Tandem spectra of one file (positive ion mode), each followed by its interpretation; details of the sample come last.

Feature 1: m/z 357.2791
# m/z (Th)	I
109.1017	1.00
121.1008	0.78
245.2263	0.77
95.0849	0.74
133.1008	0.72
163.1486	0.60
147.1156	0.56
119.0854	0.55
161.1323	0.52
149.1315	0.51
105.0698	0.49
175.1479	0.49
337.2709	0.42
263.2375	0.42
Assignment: The ion is C24H37O2+. Confidence 0.99. RT 10.9 min.
Assigned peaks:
- 263.2375 C18H31O+ (C6H6O lost)
- 245.2263 C18H29+
- 175.1479 C13H19+
- 163.1486 C12H19+
- 161.1323 C12H17+
- 149.1315 C11H17+
- 147.1156 C11H15+
- 133.1008 C10H13+
- 121.1008 C9H13+
- 119.0854 C9H11+
- 109.1017 C8H13+
- 105.0698 C8H9+
- 95.0849 C7H11+

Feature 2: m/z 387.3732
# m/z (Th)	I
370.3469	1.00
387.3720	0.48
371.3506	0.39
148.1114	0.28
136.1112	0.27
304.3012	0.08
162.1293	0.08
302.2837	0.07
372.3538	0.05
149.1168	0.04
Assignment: The ion is C26H47N2+. Confidence 0.92. RT 10.6 min.
Assigned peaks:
- 387.3720 C26H47N2+ (precursor)
- 370.3469 C26H44N+ (NH3 lost)
- 304.3012 C21H38N+ (C5H9N lost)
- 302.2837 C21H36N+ (C5H11N lost)
- 148.1114 C10H14N+
- 136.1112 C9H14N+

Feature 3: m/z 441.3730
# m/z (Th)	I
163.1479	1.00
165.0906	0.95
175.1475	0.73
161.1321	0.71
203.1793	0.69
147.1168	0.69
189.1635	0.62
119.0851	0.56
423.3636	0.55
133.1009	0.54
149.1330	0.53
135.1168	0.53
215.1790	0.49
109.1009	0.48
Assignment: [M+H]+ of Soyaspongenol C (C30H48O2); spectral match. CC1(C)C=CC2(C)CCC3(C)C(=CCC4C5(C)CCC(O)C(C)(CO)C5CCC43C)C2C1. Belongs to Lipids and lipid-like molecules / Prenol lipids. RT 10.4 min.
Assigned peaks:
- 423.3636 C30H47O+ (H2O lost)
- 215.1790 C16H23+
- 203.1793 C15H23+
- 189.1635 C14H21+
- 175.1475 C13H19+
- 163.1479 C12H19+
- 161.1321 C12H17+
- 149.1330 C11H17+
- 147.1168 C11H15+
- 135.1168 C10H15+
- 133.1009 C10H13+
- 119.0851 C9H11+
- 109.1009 C8H13+

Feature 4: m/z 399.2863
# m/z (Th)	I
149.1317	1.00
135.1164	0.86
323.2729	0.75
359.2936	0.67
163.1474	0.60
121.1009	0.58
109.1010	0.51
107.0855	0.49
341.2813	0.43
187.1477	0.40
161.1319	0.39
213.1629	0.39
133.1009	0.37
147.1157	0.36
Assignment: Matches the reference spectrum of Lithocholic acid. Formula C24H40O3, ion [M+Na]+, structure CC(CCC(=O)O)C1CCC2C3CCC4CC(O)CCC4(C)C3CCC12C. Class: Lipids and lipid-like molecules / Steroids and steroid derivatives. RT 10.0 min.
Assigned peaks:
- 323.2729 C24H35+ (H5NaO3 lost)
- 213.1629 C16H21+
- 187.1477 C14H19+
- 163.1474 C12H19+
- 161.1319 C12H17+
- 149.1317 C11H17+
- 147.1157 C11H15+
- 135.1164 C10H15+
- 133.1009 C10H13+
- 121.1009 C9H13+
- 109.1010 C8H13+
- 107.0855 C8H11+

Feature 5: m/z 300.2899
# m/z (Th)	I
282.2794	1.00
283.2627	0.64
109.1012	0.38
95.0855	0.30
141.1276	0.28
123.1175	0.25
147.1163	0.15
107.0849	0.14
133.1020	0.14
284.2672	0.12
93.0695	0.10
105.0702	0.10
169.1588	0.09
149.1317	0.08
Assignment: The ion is C18H38NO2+. Confidence 1.00. RT 10.7 min.
Assigned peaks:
- 283.2627 C18H35O2+ (NH3 lost)
- 282.2794 C18H36NO+ (H2O lost)
- 169.1588 C11H21O+
- 149.1317 C11H17+
- 147.1163 C11H15+
- 141.1276 C9H17O+
- 123.1175 C9H15+
- 109.1012 C8H13+
- 107.0849 C8H11+
- 105.0702 C8H9+
- 95.0855 C7H11+
- 93.0695 C7H9+

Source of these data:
Organisms in the study include: Homo sapiens, Rattus norvegicus
Acquired on: maXis
Preparation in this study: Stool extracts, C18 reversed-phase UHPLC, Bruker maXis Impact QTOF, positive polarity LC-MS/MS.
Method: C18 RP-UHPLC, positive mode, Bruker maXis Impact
Material: stool
Data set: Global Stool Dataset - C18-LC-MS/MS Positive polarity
Keywords: Stool
